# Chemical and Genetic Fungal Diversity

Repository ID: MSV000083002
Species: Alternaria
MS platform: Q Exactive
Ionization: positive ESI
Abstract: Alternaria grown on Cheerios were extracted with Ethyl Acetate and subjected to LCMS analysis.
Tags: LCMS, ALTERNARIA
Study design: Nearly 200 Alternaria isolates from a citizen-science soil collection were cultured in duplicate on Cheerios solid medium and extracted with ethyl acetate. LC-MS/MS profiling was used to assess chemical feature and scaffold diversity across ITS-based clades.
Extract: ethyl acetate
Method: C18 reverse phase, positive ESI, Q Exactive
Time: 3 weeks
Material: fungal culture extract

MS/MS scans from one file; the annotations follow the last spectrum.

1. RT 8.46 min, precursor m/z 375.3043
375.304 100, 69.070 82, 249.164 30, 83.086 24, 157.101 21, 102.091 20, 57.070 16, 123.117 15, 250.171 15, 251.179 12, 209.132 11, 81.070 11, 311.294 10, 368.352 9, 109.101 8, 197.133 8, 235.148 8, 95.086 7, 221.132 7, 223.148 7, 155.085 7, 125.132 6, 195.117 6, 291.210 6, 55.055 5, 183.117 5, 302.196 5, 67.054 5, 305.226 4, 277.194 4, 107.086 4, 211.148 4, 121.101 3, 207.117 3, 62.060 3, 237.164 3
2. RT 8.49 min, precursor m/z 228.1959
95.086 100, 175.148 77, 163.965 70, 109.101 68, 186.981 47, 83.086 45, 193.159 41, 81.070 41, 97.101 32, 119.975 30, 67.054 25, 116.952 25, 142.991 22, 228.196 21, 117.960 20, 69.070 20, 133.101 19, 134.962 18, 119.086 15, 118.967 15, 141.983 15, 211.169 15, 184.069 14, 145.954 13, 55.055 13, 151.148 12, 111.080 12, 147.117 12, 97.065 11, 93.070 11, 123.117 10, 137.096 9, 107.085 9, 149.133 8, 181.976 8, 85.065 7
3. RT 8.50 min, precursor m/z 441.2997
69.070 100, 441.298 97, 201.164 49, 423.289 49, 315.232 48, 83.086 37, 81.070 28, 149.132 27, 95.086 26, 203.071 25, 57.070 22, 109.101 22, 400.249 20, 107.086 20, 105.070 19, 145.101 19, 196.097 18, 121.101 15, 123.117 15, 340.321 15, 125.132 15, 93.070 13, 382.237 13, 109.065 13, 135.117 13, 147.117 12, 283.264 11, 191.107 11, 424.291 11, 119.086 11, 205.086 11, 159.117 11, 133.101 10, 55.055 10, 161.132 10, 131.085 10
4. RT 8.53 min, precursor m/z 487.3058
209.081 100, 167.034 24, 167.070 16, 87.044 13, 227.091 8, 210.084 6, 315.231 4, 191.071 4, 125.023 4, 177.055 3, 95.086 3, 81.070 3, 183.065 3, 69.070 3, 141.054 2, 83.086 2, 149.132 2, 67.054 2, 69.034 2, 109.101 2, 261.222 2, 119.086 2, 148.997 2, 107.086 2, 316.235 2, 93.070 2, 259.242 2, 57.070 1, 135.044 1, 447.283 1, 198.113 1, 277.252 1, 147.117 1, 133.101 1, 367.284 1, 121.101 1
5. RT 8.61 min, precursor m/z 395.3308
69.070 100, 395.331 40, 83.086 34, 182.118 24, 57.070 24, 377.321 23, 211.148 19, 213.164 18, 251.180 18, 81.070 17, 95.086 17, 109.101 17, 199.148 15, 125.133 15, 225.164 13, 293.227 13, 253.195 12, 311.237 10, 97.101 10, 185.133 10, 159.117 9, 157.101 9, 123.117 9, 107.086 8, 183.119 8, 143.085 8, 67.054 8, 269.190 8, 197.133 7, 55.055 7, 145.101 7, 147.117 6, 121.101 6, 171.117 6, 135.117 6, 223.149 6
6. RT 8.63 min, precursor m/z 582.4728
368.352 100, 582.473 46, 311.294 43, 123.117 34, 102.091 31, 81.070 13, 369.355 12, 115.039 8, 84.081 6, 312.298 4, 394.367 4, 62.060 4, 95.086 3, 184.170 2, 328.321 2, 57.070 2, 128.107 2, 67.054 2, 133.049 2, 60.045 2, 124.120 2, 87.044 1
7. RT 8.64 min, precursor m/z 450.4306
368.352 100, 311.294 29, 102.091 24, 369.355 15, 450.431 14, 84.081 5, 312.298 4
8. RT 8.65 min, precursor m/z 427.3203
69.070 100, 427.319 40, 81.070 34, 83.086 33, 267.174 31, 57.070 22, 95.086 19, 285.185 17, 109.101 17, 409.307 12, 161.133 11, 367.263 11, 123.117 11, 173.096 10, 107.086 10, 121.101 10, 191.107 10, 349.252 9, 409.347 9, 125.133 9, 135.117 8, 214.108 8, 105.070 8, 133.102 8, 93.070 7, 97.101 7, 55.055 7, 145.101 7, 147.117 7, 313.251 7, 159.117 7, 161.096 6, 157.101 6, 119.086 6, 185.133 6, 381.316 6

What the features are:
1 (375.3043): Ion formula C28H39+; adduct and structure open. Confidence 1.00.
Fragment ions: 375.304 C28H39+ (precursor) | 305.226 C23H29+ (loss of C5H10) | 291.210 C22H27+ (loss of C6H12) | 277.194 C21H25+ (loss of C7H14) | 251.179 C19H23+ (loss of C9H16) | 250.171 C19H22+• | 249.164 C19H21+ (loss of C9H18) | 235.148 C18H19+ (loss of C10H20) | 223.148 C17H19+ (loss of C11H20) | 221.132 C17H17+ (loss of C11H22) | 211.148 C16H19+ (loss of C12H20) | 209.132 C16H17+ (loss of C12H22) | 197.133 C15H17+ (loss of C13H22) | 195.117 C15H15+ (loss of C13H24) | 183.117 C14H15+ (loss of C14H24) | 157.101 C12H13+ | 155.085 C12H11+ | 125.132 C9H17+ | 123.117 C9H15+ | 109.101 C8H13+ | 107.086 C8H11+ | 95.086 C7H11+ | 83.086 C6H11+ | 81.070 C6H9+ | 69.070 C5H9+ | 67.054 C5H7+ | 57.070 C4H9+ | 55.055 C4H7+
2 (228.1959): Ion formula C13H26NO2+; adduct and structure open.
Fragment ions: 228.196 C13H26NO2+ (precursor) | 211.169 C13H23O2+ (loss of NH3) | 193.159 C13H21O+ (loss of H2O + NH3) | 175.148 C13H19+ (loss of 2 H2O + NH3) | 151.148 C11H19+ (loss of C2H7NO2) | 149.133 C11H17+ (loss of C2H9NO2) | 147.117 C11H15+ (loss of C2H11NO2) | 133.101 C10H13+ (loss of C3H13NO2) | 123.117 C9H15+ (loss of C4H11NO2) | 119.086 C9H11+ (loss of C4H15NO2) | 111.080 C7H11O+ (loss of C6H15NO) | 109.101 C8H13+ (loss of C5H13NO2) | 107.085 C8H11+ (loss of C5H15NO2) | 97.101 C7H13+ (loss of C6H13NO2) | 97.065 C6H9O+ (loss of C7H17NO) | 95.086 C7H11+ (loss of C6H15NO2) | 93.070 C7H9+ (loss of C6H17NO2) | 85.065 C5H9O+ (loss of C8H17NO) | 83.086 C6H11+ (loss of C7H15NO2) | 81.070 C6H9+ (loss of C7H17NO2) | 69.070 C5H9+ (loss of C8H17NO2) | 67.054 C5H7+ (loss of C8H19NO2) | 55.055 C4H7+ (loss of C9H19NO2)
3 (441.2997): Tentative composition C28H41O4+. Confidence 0.88.
Fragment ions: 441.298 C28H41O4+ (precursor) | 423.289 C28H39O3+ (loss of H2O) | 315.232 C21H31O2+ (loss of C7H10O2) | 283.264 C18H35O2+ (loss of C10H6O2) | 205.086 C12H13O3+ | 203.071 C12H11O3+ | 201.164 C15H21+ | 191.107 C12H15O2+ | 161.132 C12H17+ | 159.117 C12H15+ | 149.132 C11H17+ | 147.117 C11H15+ | 145.101 C11H13+ | 135.117 C10H15+ | 133.101 C10H13+ | 131.085 C10H11+ | 125.132 C9H17+ | 123.117 C9H15+ | 121.101 C9H13+ | 119.086 C9H11+ | 109.101 C8H13+ | 109.065 C7H9O+ | 107.086 C8H11+ | 105.070 C8H9+ | 95.086 C7H11+ | 93.070 C7H9+ | 83.086 C6H11+ | 81.070 C6H9+ | 69.070 C5H9+ | 57.070 C4H9+ | 55.055 C4H7+
4 (487.3058): Tentative composition C29H43O6+.
Fragment ions: 315.231 C21H31O2+ (loss of C8H12O4) | 227.091 C11H15O5+ | 209.081 C11H13O4+ | 191.071 C11H11O3+ | 167.070 C9H11O3+ | 167.034 C8H7O4+ | 87.044 C4H7O2+
5 (395.3308): Ion formula C28H43O+; adduct and structure open.
Structure candidates for C28H42O [M+H]+, most likely first: CC(C)C(C)C=CC(C)C1CC=C2C3=C(CCC21C)C1(C)CCC(O)CC1=CC3 0.31 | none of these 0.69
Fragment ions: 395.331 C28H43O+ (precursor) | 377.321 C28H41+ (loss of H2O) | 311.237 C22H31O+ (loss of C6H12) | 293.227 C22H29+ (loss of C6H14O) | 269.190 C19H25O+ (loss of C9H18) | 253.195 C19H25+ (loss of C9H18O) | 251.180 C19H23+ (loss of C9H20O) | 225.164 C17H21+ (loss of C11H22O) | 223.149 C17H19+ (loss of C11H24O) | 213.164 C16H21+ (loss of C12H22O) | 211.148 C16H19+ (loss of C12H24O) | 199.148 C15H19+ (loss of C13H24O) | 197.133 C15H17+ (loss of C13H26O) | 185.133 C14H17+ | 171.117 C13H15+ | 159.117 C12H15+ | 157.101 C12H13+ | 147.117 C11H15+ | 145.101 C11H13+ | 143.085 C11H11+ | 135.117 C10H15+ | 125.133 C9H17+ | 123.117 C9H15+ | 121.101 C9H13+ | 109.101 C8H13+ | 107.086 C8H11+ | 97.101 C7H13+ | 95.086 C7H11+ | 83.086 C6H11+ | 81.070 C6H9+ | 69.070 C5H9+ | 67.054 C5H7+ | 57.070 C4H9+ | 55.055 C4H7+
6 (582.4728): Ion formula C34H64NO6+; adduct and structure open. Confidence 0.93.
Fragment ions: 582.473 C34H64NO6+ (precursor) | 394.367 C25H48NO2+ (loss of C9H16O4) | 368.352 C23H46NO2+ | 311.294 C20H39O2+ | 123.117 C9H15+ | 115.039 C5H7O3+ | 102.091 C5H12NO+ | 84.081 C5H10N+ | 81.070 C6H9+
7 (450.4306): Ion formula C29H56NO2+; adduct and structure open. Confidence 0.97.
Fragment ions: 450.431 C29H56NO2+ (precursor) | 368.352 C23H46NO2+ (loss of C6H10) | 311.294 C20H39O2+ (loss of C9H17N) | 102.091 C5H12NO+ | 84.081 C5H10N+
8 (427.3203): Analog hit: Ergosterol peroxide | CC(C)C(C)C=CC(C)C1CCC2C1(C)CCC1C23C=CC2(CC(O)CCC12C)OO3 | [M+H]+ | delta -2.0157 | -H2. Formula C28H42O3, [M+H]+. The link is tentative.
Fragment ions: 427.319 C28H43O3+ (precursor) | 267.174 C19H23O+ (loss of C9H20O2) | 191.107 C12H15O2+ | 185.133 C14H17+ | 173.096 C12H13O+ | 161.133 C12H17+ | 161.096 C11H13O+ | 159.117 C12H15+ | 157.101 C12H13+ | 147.117 C11H15+ | 145.101 C11H13+ | 135.117 C10H15+ | 133.102 C10H13+ | 123.117 C9H15+ | 121.101 C9H13+ | 119.086 C9H11+ | 109.101 C8H13+ | 107.086 C8H11+ | 105.070 C8H9+ | 97.101 C7H13+ | 95.086 C7H11+ | 93.070 C7H9+ | 83.086 C6H11+ | 81.070 C6H9+ | 69.070 C5H9+ | 57.070 C4H9+ | 55.055 C4H7+
